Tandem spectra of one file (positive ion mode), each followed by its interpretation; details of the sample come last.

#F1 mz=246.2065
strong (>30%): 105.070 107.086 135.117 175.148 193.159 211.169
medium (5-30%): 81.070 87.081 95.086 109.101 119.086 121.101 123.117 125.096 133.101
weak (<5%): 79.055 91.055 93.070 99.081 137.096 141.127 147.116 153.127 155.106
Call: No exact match. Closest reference: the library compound, CC(C)(O)C1CC=C(CCO)C(O)C1 ([M+NH4]+ 218.1751), shifted by +28.0313 (+C2H4). Ion C13H28NO3+, neutral C13H24O3. The link is tentative. tR 4.3 min.
Assigned peaks: 211.169: C13H23O2+; 193.159: C13H21O+; 175.148: C13H19+; 153.127: C10H17O+; 147.116: C11H15+; 135.117: C10H15+; 133.101: C10H13+; 125.096: C8H13O+; 123.117: C9H15+; 121.101: C9H13+; 119.086: C9H11+; 109.101: C8H13+; 107.086: C8H11+; 105.070: C8H9+; 95.086: C7H11+; 93.070: C7H9+; 91.055: C7H7+; 87.081: C5H11O+; 81.070: C6H9+; 79.055: C6H7+

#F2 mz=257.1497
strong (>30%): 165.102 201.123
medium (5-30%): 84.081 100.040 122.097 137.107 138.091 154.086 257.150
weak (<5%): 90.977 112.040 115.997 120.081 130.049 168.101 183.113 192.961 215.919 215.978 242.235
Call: Ion C12H21N2O4+, likely [M+H]+ of C12H20N2O4; structure open. tR 3.4 min.
Assigned peaks: 257.150: C12H21N2O4+ precursor; 201.123: C9H17N2O3+; 165.102: C9H13N2O+; 154.086: C8H12NO2+; 138.091: C8H12NO+; 137.107: C8H13N2+; 122.097: C8H12N+; 112.040: C5H6NO2+; 100.040: C4H6NO2+; 84.081: C5H10N+
Candidates for C12H20N2O4 [M+H]+, with the chance of each: CCC(=O)N(O)CCCCCN1C(=O)CCC1=O (in silico), p=14%; something else, p=86%

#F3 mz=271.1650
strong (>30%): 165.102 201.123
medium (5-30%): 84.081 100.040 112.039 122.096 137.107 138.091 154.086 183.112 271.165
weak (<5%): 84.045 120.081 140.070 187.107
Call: Ion C13H23N2O4+, likely [M+H]+ of C13H22N2O4; structure open. tR 4.0 min.
Assigned peaks: 271.165: C13H23N2O4+ precursor; 201.123: C9H17N2O3+; 183.112: C9H15N2O2+; 165.102: C9H13N2O+; 154.086: C8H12NO2+; 140.070: C7H10NO2+; 138.091: C8H12NO+; 137.107: C8H13N2+; 122.096: C8H12N+; 112.039: C5H6NO2+; 100.040: C4H6NO2+; 84.081: C5H10N+

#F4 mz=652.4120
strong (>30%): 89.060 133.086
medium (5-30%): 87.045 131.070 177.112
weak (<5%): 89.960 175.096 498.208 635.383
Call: Formula C28H58O15, ion [M+NH4]+. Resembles HO-PEG14-OH (OCCOCCOCCOCCOCCOCCOCCOCCOCCOCCOCCOCCOCCOCCO) but not peak for peak; possibly an isomer. tR 3.8 min.
Assigned peaks: 177.112: C8H17O4+; 175.096: C8H15O4+; 133.086: C6H13O3+; 131.070: C6H11O3+; 89.060: C4H9O2+; 87.045: C4H7O2+

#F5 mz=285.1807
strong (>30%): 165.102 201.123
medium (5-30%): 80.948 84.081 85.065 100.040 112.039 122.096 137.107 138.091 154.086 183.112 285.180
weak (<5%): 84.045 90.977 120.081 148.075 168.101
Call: Ion C14H25N2O4+, likely [M+H]+ of C14H24N2O4; structure open. tR 4.3 min.
Assigned peaks: 285.180: C14H25N2O4+ precursor; 201.123: C9H17N2O3+; 183.112: C9H15N2O2+; 165.102: C9H13N2O+; 154.086: C8H12NO2+; 138.091: C8H12NO+; 137.107: C8H13N2+; 122.096: C8H12N+; 112.039: C5H6NO2+; 100.040: C4H6NO2+; 85.065: C5H9O+; 84.081: C5H10N+

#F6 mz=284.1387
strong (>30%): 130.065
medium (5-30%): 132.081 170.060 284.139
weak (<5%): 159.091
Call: Putatively cyclo(L-Trp-L-Pro) (C16H17N3O2, [M+H]+): O=C1NC(Cc2c[nH]c3ccccc23)C(=O)N2CCCC12. tR 3.9 min.
Assigned peaks: 284.139: C16H18N3O2+ precursor; 170.060: C11H8NO+; 132.081: C9H10N+ (piece *Cc1c[nH]c2ccccc12); 130.065: C9H8N+ indolylmethyl (quinolinium)

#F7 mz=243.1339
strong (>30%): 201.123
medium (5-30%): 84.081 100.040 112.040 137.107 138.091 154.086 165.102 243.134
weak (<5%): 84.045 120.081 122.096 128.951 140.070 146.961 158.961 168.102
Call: UNII-73HDP58ZFK, C11H18N2O4, [M+H]+, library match (level 2). SMILES CC(=O)N(O)CCCCCN1C(=O)CCC1=O The isomer CC(=O)N(O)CCCCCn1c(O)ccc1O fits about as well. tR 3.2 min.
Assigned peaks: 243.134: C11H19N2O4+ precursor; 201.123: C9H17N2O3+; 168.102: C9H14NO2+; 165.102: C9H13N2O+; 154.086: C8H12NO2+; 140.070: C7H10NO2+; 138.091: C8H12NO+; 137.107: C8H13N2+; 122.096: C8H12N+; 112.040: C5H6NO2+; 100.040: C4H6NO2+; 84.081: C5H10N+

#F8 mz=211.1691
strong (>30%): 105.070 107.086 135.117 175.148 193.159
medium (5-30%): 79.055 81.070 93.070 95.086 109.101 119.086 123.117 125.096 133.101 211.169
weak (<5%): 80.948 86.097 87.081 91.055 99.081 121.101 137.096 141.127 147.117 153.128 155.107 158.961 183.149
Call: Composition C13H23O2+; not identified further. tR 4.3 min.
Assigned peaks: 211.169: C13H23O2+ precursor; 193.159: C13H21O+; 175.148: C13H19+; 153.128: C10H17O+; 135.117: C10H15+; 133.101: C10H13+; 125.096: C8H13O+; 123.117: C9H15+; 121.101: C9H13+; 109.101: C8H13+; 107.086: C8H11+; 105.070: C8H9+; 95.086: C7H11+; 93.070: C7H9+; 87.081: C5H11O+; 81.070: C6H9+; 79.055: C6H7+

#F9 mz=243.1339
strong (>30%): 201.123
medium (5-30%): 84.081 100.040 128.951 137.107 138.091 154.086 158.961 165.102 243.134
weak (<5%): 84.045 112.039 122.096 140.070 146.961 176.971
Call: [M+H]+ of UNII-73HDP58ZFK (C11H18N2O4); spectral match. CC(=O)N(O)CCCCCN1C(=O)CCC1=O. tR 3.3 min.
Assigned peaks: 243.134: C11H19N2O4+ precursor; 201.123: C9H17N2O3+; 165.102: C9H13N2O+; 154.086: C8H12NO2+ (piece *CCCCN1C(=O)CCC1=O); 140.070: C7H10NO2+; 138.091: C8H12NO+; 137.107: C8H13N2+; 122.096: C8H12N+; 112.039: C5H6NO2+; 100.040: C4H6NO2+; 84.081: C5H10N+

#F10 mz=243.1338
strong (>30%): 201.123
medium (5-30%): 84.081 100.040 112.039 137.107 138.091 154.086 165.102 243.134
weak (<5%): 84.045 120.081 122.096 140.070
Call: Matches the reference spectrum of UNII-73HDP58ZFK. Formula C11H18N2O4, ion [M+H]+, structure CC(=O)N(O)CCCCCN1C(=O)CCC1=O. The spectrum does not separate it from CC(=O)N(O)CCCCCn1c(O)ccc1O. tR 3.1 min.
Assigned peaks: 243.134: C11H19N2O4+ precursor; 201.123: C9H17N2O3+; 165.102: C9H13N2O+; 154.086: C8H12NO2+; 140.070: C7H10NO2+; 138.091: C8H12NO+; 137.107: C8H13N2+; 122.096: C8H12N+; 112.039: C5H6NO2+; 100.040: C4H6NO2+; 84.081: C5H10N+

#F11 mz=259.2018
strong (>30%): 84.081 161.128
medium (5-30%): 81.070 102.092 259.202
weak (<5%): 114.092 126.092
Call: Ion C13H27N2O3+, likely [M+H]+ of C13H26N2O3; structure open. Likely class: Fatty Acyls. tR 4.3 min.
Assigned peaks: 259.202: C13H27N2O3+ precursor; 161.128: C7H17N2O2+; 126.092: C7H12NO+; 102.092: C5H12NO+; 84.081: C5H10N+; 81.070: C6H9+

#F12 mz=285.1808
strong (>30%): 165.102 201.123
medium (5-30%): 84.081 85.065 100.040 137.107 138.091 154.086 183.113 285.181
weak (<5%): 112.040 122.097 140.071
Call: Composition C14H25N2O4+; not identified further. tR 4.4 min.
Assigned peaks: 285.181: C14H25N2O4+ precursor; 201.123: C9H17N2O3+; 183.113: C9H15N2O2+; 165.102: C9H13N2O+; 154.086: C8H12NO2+; 138.091: C8H12NO+; 137.107: C8H13N2+; 112.040: C5H6NO2+; 100.040: C4H6NO2+; 85.065: C5H9O+; 84.081: C5H10N+

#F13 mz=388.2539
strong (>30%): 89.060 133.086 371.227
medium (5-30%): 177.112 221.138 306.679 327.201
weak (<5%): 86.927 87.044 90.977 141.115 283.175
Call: Octaethylene glycol, OCCOCCOCCOCCOCCOCCOCCOCCO; C16H34O9, [M+NH4]+. No standard was run. tR 3.2 min.
Assigned peaks: 371.227: C16H35O9+; 327.201: C14H31O8+ (piece *OCCOCCOCCOCCOCCOCCOCCO); 283.175: C12H27O7+ (piece *OCCOCCOCCOCCOCCOCCO); 177.112: C8H17O4+ (piece *CCOCCOCCOCCO); 133.086: C6H13O3+ (piece *CCOCCOCCO); 89.060: C4H9O2+ (piece *CCOCCO); 87.044: C4H7O2+
Candidates for C16H34O9 [M+NH4]+, with the chance of each: Octaethylene glycol, OCCOCCOCCOCCOCCOCCOCCOCCO, p=91%; something else, p=9%

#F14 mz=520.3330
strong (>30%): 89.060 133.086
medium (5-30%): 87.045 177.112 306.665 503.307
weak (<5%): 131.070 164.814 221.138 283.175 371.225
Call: [M+NH4]+, C22H46O12, OCCOCCOCCOCCOCCOCCOCCOCCOCCOCCOCCO, undecaethylene glycol [level 2]. tR 3.6 min.
Assigned peaks: 503.307: C22H47O12+; 221.138: C10H21O5+ (piece *CCOCCOCCOCCOCCO); 177.112: C8H17O4+ (piece *CCOCCOCCOCCO); 133.086: C6H13O3+ (piece *CCOCCOCCO); 131.070: C6H11O3+; 89.060: C4H9O2+ (piece *CCOCCO); 87.045: C4H7O2+

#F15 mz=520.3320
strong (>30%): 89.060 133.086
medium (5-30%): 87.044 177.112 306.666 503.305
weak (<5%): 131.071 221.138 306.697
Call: undecaethylene glycol, C22H46O12, [M+NH4]+, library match (level 2). SMILES C(COCCOCCOCCOCCOCCOCCOCCO)OCCOCCOCCO Isomers are not excluded. tR 3.4 min.
Assigned peaks: 221.138: C10H21O5+ (piece *CCOCCOCCOCCOCCO); 177.112: C8H17O4+ (piece *CCOCCOCCOCCO); 133.086: C6H13O3+ (piece *CCOCCOCCO); 131.071: C6H11O3+; 89.060: C4H9O2+ (piece *CCOCCO); 87.044: C4H7O2+

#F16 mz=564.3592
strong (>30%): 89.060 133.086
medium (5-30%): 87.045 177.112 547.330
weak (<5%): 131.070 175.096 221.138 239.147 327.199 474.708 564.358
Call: [M+NH4]+, C24H50O13, OCCOCCOCCOCCOCCOCCOCCOCCOCCOCCOCCOCCO, dodecaethylene glycol [level 2]. tR 3.5 min.
Assigned peaks: 564.358: C24H54NO13+ precursor; 221.138: C10H21O5+ (piece *CCOCCOCCOCCOCCO); 177.112: C8H17O4+ (piece *CCOCCOCCOCCO); 175.096: C8H15O4+; 133.086: C6H13O3+ (piece *CCOCCOCCO); 131.070: C6H11O3+; 89.060: C4H9O2+ (piece *CCOCCO); 87.045: C4H7O2+

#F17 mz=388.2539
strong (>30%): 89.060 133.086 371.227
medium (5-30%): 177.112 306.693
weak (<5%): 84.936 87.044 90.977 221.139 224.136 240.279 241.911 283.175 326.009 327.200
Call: Octaethylene glycol, OCCOCCOCCOCCOCCOCCOCCOCCO; C16H34O9, [M+NH4]+. No standard was run. Likely class: Organooxygen compounds. tR 3.0 min.
Assigned peaks: 371.227: C16H35O9+; 283.175: C12H27O7+ (piece *OCCOCCOCCOCCOCCOCCO); 177.112: C8H17O4+ (piece *CCOCCOCCOCCO); 133.086: C6H13O3+ (piece *CCOCCOCCO); 89.060: C4H9O2+ (piece *CCOCCO)
Candidates for C16H34O9 [M+NH4]+, with the chance of each: Octaethylene glycol, OCCOCCOCCOCCOCCOCCOCCOCCO, p=91%; something else, p=9%

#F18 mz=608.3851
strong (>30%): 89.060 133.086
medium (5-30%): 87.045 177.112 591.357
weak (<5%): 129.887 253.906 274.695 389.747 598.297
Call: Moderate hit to HO-PEG13-OH, O(CCOCCOCCOCCO)CCOCCOCCOCCOCCOCCOCCOCCOCCO; C26H54O14 as [M+NH4]+. The formula is firmer than the structure. tR 3.6 min.
Assigned peaks: 177.112: C8H17O4+; 133.086: C6H13O3+; 89.060: C4H9O2+; 87.045: C4H7O2+

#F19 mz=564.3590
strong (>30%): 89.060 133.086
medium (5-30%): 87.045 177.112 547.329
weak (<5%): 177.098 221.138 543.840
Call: [M+NH4]+, C24H50O13, O(CCOCCOCCO)CCOCCOCCOCCOCCOCCOCCOCCOCCO, dodecaethylene glycol [level 2]. tR 3.7 min.
Assigned peaks: 221.138: C10H21O5+ (piece *CCOCCOCCOCCOCCO); 177.112: C8H17O4+ (piece *CCOCCOCCOCCO); 133.086: C6H13O3+ (piece *CCOCCOCCO); 89.060: C4H9O2+ (piece *CCOCCO); 87.045: C4H7O2+

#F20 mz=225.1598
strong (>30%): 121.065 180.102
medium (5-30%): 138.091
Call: Composition C12H21N2O2+; not identified further. tR 3.0 min.
Assigned peaks: 180.102: C10H14NO2+; 138.091: C8H12NO+; 121.065: C8H9O+
Candidates for C12H17NO2 [M+NH4]+, with the chance of each: C4 0 N-Acyl Tyramine, CCCC(=O)NCCc1ccc(O)cc1, p=20%; something else, p=80%

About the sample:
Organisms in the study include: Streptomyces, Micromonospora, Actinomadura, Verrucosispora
Mass spectrometer: Q Exactive
Strain: PTE-084
Time: 7 days
Method: Q Exactive, C18, positive mode
Extract: ethyl acetate
Material: bacterial culture crude extract
Medium: medium A1
Project: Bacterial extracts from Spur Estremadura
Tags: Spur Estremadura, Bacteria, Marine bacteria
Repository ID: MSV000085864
